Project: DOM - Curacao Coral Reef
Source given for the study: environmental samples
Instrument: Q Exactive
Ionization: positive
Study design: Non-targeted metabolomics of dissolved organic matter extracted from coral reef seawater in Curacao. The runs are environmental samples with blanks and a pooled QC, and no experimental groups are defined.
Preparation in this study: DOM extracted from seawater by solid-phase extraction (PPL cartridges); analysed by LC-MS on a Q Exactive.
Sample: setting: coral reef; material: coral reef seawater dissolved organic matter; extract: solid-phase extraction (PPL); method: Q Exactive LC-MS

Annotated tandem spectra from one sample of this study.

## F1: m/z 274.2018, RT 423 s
* 161.1327	100 = C12H17+ loss of C2H11NO4
* 95.0856	82 = C7H11+ loss of C7H17NO4
* 215.1645	80 = C12H23O3+ loss of C2H5NO
* 179.1432	74 = C12H19O+ loss of C2H9NO3
* 214.1803	73 = C12H24NO2+ loss of C2H4O2
* 197.1537	65 = C12H21O2+ loss of C2H7NO2
* 81.0701	38 = C6H9+ loss of C8H19NO4
* 225.1487	29 = C13H21O3+ loss of CH7NO
* 133.1012	21 = C10H13+ loss of C4H15NO4
* 119.0856	19 = C9H11+ loss of C5H17NO4
* 109.1013	17 = C8H13+ loss of C6H15NO4
* 85.0650	17 = C5H9O+ loss of C9H19NO3
* 97.0649	16 = C6H9O+ loss of C8H19NO3
* 83.0857	15 = C6H11+ loss of C8H17NO4
* 137.1326	15 = C10H17+ loss of C4H11NO4
* 274.2022	15 = C14H28NO4+ precursor
* 135.1169	14 = C10H15+ loss of C4H13NO4
* 207.1380	13 = C13H19O2+ loss of CH9NO2
* 157.0861	12 = C8H13O3+ loss of C6H15NO
* 189.1275	11 = C13H17O+ loss of CH11NO3
* 105.0700	11 = C8H9+ loss of C6H19NO4
* 99.0806	9 = C6H11O+ loss of C8H17NO3
Call: Ion formula C14H28NO4+; adduct and structure open. Estimated probability 1.00.

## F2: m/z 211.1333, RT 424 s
* 151.1119	100 = C10H15O+ loss of C2H4O2
* 147.1170	31 = C11H15+ loss of CH2O2 + H2O
* 112.0475	26
* 111.0442	25 = C6H7O2+ loss of C6H12O
* 135.1169	23 = C10H15+ loss of C2H4O3
* 193.1225	23 = C12H17O2+ loss of H2O
* 119.0857	22 = C9H11+ loss of C3H8O3
* 133.1013	19 = C10H13+ loss of C2H6O3
* 107.0857	18 = C8H11+ loss of C4H8O3
* 99.0442	16 = C5H7O2+ loss of C7H12O
* 123.1169	16 = C9H15+ loss of C3H4O3
* 175.1483	16
* 123.0806	15 = C8H11O+ loss of C4H8O2
* 211.1321	12 = C12H19O3+ precursor
* 125.0962	12 = C8H13O+ loss of C4H6O2
* 175.1120	12 = C12H15O+ loss of 2 H2O
* 165.1276	12 = C11H17O+ loss of CH2O2
* 95.0856	10 = C7H11+ loss of C5H8O3
* 109.1013	10 = C8H13+ loss of C4H6O3
* 81.0702	9 = C6H9+ loss of C6H10O3
* 151.0758	9 = C9H11O2+ loss of C3H8O
* 137.0598	8 = C8H9O2+ loss of C4H10O
Call: C12H19O3+; most likely C12H18O3 as [M+H]+. No structure assigned. Estimated probability 0.84.
Structure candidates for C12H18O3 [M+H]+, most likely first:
  14% Jasmonic acid, CCC=CCC1C(=O)CCC1CC(=O)O
  86% other

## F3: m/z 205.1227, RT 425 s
* 109.0650	100 = C7H9O+ loss of C6H8O
* 205.1217	23 = C13H17O2+ precursor
* 145.1013	16 = C11H13+ loss of C2H4O2
* 187.1119	13 = C13H15O+ loss of H2O
* 159.1172	12 = C12H15+ loss of CH2O2
* 163.1119	11 = C11H15O+ loss of C2H2O
* 191.0702	10
* 187.0754	9
* 95.0494	8 = C6H7O+ loss of C7H10O
* 131.0857	8 = C10H11+ loss of C3H6O2
* 145.0650	6 = C10H9O+ loss of C3H8O
* 119.0859	6 = C9H11+ loss of C4H6O2
* 123.0806	6 = C8H11O+ loss of C5H6O
* 95.0856	6 = C7H11+ loss of C6H6O2
* 105.0701	6 = C8H9+ loss of C5H8O2
* 107.0856	5 = C8H11+ loss of C5H6O2
* 93.0701	5 = C7H9+ loss of C6H8O2
* 91.0545	5 = C7H7+ loss of C6H10O2
* 147.0808	5 = C10H11O+ loss of C3H6O
* 81.0703	5 = C6H9+ loss of C7H8O2
* 109.0285	4 = C6H5O2+ loss of C7H12
* 149.0960	4 = C10H13O+ loss of C3H4O
Call: Ion formula C13H17O2+; adduct and structure open. Estimated probability 1.00.
